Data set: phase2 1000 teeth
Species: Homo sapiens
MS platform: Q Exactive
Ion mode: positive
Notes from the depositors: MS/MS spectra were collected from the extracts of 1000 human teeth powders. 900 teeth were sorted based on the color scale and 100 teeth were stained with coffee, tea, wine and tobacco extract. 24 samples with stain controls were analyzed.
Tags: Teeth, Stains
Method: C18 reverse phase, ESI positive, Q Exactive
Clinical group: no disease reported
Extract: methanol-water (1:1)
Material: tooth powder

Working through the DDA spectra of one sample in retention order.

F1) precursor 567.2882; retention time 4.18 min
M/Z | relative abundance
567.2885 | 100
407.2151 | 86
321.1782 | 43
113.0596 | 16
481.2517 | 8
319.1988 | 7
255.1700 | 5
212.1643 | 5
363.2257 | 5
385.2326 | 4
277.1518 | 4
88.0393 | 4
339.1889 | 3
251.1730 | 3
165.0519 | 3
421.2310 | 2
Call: No annotation.

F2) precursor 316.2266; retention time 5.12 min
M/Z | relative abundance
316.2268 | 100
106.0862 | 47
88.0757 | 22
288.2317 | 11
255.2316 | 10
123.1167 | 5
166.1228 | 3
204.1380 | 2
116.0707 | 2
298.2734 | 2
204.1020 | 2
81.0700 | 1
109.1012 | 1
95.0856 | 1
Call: Ion formula C20H30NO2+; adduct and structure open.
Peak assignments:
  88.0757 C4H10NO+
  106.0862 C4H12NO2+
  123.1167 C9H15+
  166.1228 C10H16NO+
  204.1380 C13H18NO+
  288.2317 C19H30NO+ (CO lost)
  316.2268 C20H30NO2+ (precursor)
